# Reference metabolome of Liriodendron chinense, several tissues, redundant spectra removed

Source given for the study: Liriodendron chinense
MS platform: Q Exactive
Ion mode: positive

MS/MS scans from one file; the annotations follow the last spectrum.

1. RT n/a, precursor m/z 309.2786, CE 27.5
67.0550 (39) "C5H7+"
69.0707 (40) "C5H9+"
81.0705 (100) "C6H9+"
85.0654 (42) "C5H9O+"
93.0704 (32) "C7H9+"
95.0861 (79) "C7H11+"
107.0860 (44) "C8H11+"
109.1015 (60) "C8H13+"
123.1170 (35) "C9H15+"
149.1326 (30) "C11H17+"
2. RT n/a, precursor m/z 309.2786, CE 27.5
55.0551 (35) "C4H7+"
69.0707 (100) "C5H9+"
81.0705 (86) "C6H9+"
95.0860 (71) "C7H11+"
109.1015 (26) "C8H13+"
111.1172 (26) "C8H15+"
137.1325 (31) "C10H17+"
163.0391 (44)
293.1166 (29)
294.0894 (25)
3. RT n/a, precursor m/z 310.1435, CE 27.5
235.0755 (13) "C16H11O2+ (loss of C3H9NO)"
247.0754 (7) "C17H11O2+ (loss of C2H9NO)"
259.0753 (4)
262.0988 (8)
263.0704 (40)
277.0860 (6)
278.0936 (45) "C18H14O3+•"
293.1171 (100) "C19H17O3+ (loss of NH3)"
294.1205 (5)
4. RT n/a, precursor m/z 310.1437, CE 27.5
190.0776 (9)
202.0778 (10) "C16H10+•"
218.0728 (45) "C16H10O+•"
219.0801 (12) "C16H11O+ (loss of C3H9NO2)"
233.0960 (100) "C17H13O+ (loss of C2H7NO2)"
234.1033 (16) "C17H14O+•"
235.0756 (18) "C16H11O2+ (loss of C3H9NO)"
250.0984 (18) "C17H14O2+•"
250.1227 (26) "C17H16NO+ (loss of C2H4O2)"
265.1224 (24) "C18H17O2+ (loss of CH3NO)"
5. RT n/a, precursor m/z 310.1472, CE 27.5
88.0399 (39) "C3H6NO2+"
105.0703 (21) "C8H9+"
119.0857 (14) "C9H11+"
137.0420 (28) "C8H9S+"
139.0575 (18) "C8H11S+"
147.1169 (18) "C11H15+"
189.1274 (24) "C13H17O+"
221.0993 (13) "C13H17OS+ (loss of C3H7NO2)"
223.1151 (32) "C13H19OS+ (loss of C3H5NO2)"
310.1468 (100) "C16H24NO3S+ precursor"
6. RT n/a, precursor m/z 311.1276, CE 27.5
137.0598 (100) "C8H9O2+"
187.0754 (31) "C12H11O2+"
190.0776 (28) "C15H10+•"
191.0855 (56) "C15H11+"
218.0727 (18) "C16H10O+•"
219.0805 (66) "C16H11O+ (loss of C3H8O3)"
247.0755 (29) "C17H11O2+ (loss of C2H8O2)"
251.1068 (92) "C17H15O2+ (loss of C2H4O2)"
279.1016 (71) "C18H15O3+ (loss of CH4O)"
311.1278 (77) "C19H19O4+ precursor"
7. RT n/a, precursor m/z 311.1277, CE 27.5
137.0597 (19) "C8H9O2+"
219.0804 (9) "C16H11O+ (loss of C3H8O3)"
237.0909 (52) "C16H13O2+ (loss of C3H6O2)"
253.0860 (19) "C16H13O3+ (loss of C3H6O)"
265.0859 (72) "C17H13O3+ (loss of C2H6O)"
279.1017 (12) "C18H15O3+ (loss of CH4O)"
280.1093 (100) "C18H16O3+•"
281.0811 (58) "C17H13O4+ (loss of C2H6)"
296.1043 (64) "C18H16O4+•"
311.1277 (63) "C19H19O4+ precursor"
8. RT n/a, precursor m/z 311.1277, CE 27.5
236.0831 (41) "C16H12O2+•"
247.0754 (26) "C17H11O2+ (loss of C2H8O2)"
248.0833 (41) "C17H12O2+•"
264.0780 (46) "C17H12O3+•"
265.0858 (33) "C17H13O3+ (loss of C2H6O)"
279.1016 (100) "C18H15O3+ (loss of CH4O)"
280.1089 (27) "C18H16O3+•"
281.0809 (19) "C17H13O4+ (loss of C2H6)"
296.1044 (27) "C18H16O4+•"
311.1275 (38) "C19H19O4+ precursor"
9. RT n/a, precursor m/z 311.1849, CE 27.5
79.0549 (34) "C6H7+"
81.0705 (43) "C6H9+"
95.0860 (40) "C7H11+"
97.0653 (100) "C6H9O+"
105.0702 (34) "C8H9+"
213.0912 (32) "C14H13O2+ (loss of C3H14O3)"
214.0985 (31) "C14H14O2+•"
215.1072 (69) "C14H15O2+ (loss of C3H12O3)"
215.1427 (58) "C15H19O+ (loss of C2H8O4)"
233.1536 (92) "C15H21O2+ (loss of C2H6O3)"
10. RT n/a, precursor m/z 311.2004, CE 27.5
81.0706 (20) "C6H9+"
105.0703 (22) "C8H9+"
107.0860 (21) "C8H11+"
119.0859 (18) "C9H11+"
159.1169 (18) "C12H15+"
169.1014 (18) "C13H13+"
209.1328 (22) "C16H17+"
265.1952 (45) "C20H25+ (loss of CH2O2)"
267.2108 (23) "C20H27+ (loss of CO2)"
311.2006 (100) "C21H27O2+ precursor"
11. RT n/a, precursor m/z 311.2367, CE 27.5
67.0551 (47) "C5H7+"
69.0706 (73) "C5H9+"
93.0704 (100) "C7H9+"
95.0497 (56) "C6H7O+"
95.0860 (93) "C7H11+"
105.0703 (73) "C8H9+"
107.0860 (49) "C8H11+"
119.0857 (63) "C9H11+"
121.1014 (54) "C9H13+"
159.1170 (60) "C12H15+"
12. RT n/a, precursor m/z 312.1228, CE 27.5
206.0727 (21) "C15H10O+•"
221.0962 (72) "C16H13O+ (loss of C2H5NO3)"
234.0675 (21) "C16H10O2+•"
249.0911 (83) "C17H13O2+ (loss of CH5NO2)"
265.0776 (24)
267.1016 (100) "C17H15O3+ (loss of CH3NO)"
280.1001 (26)
295.0957 (50)
295.1245 (57)
312.1244 (19) "C18H18NO4+ precursor"

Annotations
1 (309.2786): Composition C20H37O2+; not identified further. Class: Fatty Acyls.
2 (309.2786): Composition C20H37O2+; not identified further. (p = 1.00)
3 (310.1435): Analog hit: N-Nornuciferine hydrochloride(4846-19-9 free base) | COc1cc2c3c(c1OC)-c1ccccc1CC3NCC2 | [M+H]+ | delta +27.9949 | +CO. (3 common, 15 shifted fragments) Ion C19H20NO3+, neutral C19H19NO3. The formula is firmer than the structure.
4 (310.1437): C19H20NO3+; most likely C19H19NO3 as [M+H]+. No structure assigned. (p = 0.97).
Structure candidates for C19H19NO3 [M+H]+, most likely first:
  COc1cc2c3c(c1OC)-c1ccccc1CC3N(C=O)CC2 (8%)
  COc1cc2c3c(c1OC)CCN(C=O)C3Cc1ccccc1-2 (3%)
  not listed (89%)
5 (310.1472): Composition C16H24NO3S+; not identified further.
6 (311.1276): Composition C19H19O4+; not identified further. (p = 1.00)
7 (311.1277): Composition C19H19O4+; not identified further.
8 (311.1277): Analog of Terphenyllin (COc1cc(-c2ccc(O)cc2)c(OC)c(O)c1-c1ccc(O)cc1); mass difference -27.9949, -CO. 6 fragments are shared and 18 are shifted. That gives C19H18O4 ([M+H]+). Treat the relationship as a lead only.
9 (311.1849): Composition C17H27O5+; not identified further.
10 (311.2004): Composition C21H27O2+; not identified further. (p = 1.00)
11 (311.2367): Composition C22H31O+; not identified further. (p = 0.99).
Structure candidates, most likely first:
  Desogestrel, C#CC1(O)CCC2C3CCC4=CCCCC4C3C(=C)CC21CC as [M+H]+ (7%)
  CC(C=CC=C(C)C1=CC2=C(C)CCCC2(C)CCC1)=CC=O as [M+H]+ (7%)
  CC(C=CC=C(C)C1=CC2=C(CCC1)CCCC2(C)C)=CC=O as [M+H]+ (6%)
  CC12Cc3cocc3CC1CCC1C2CCC2(C)C1CCC2(C)O as [M+H-H2O]+ (4%)
  not listed (76%)
12 (312.1228): C18H18NO4+; most likely C18H17NO4 as [M+H]+. No structure assigned. Class: Aporphines. (p = 0.96)
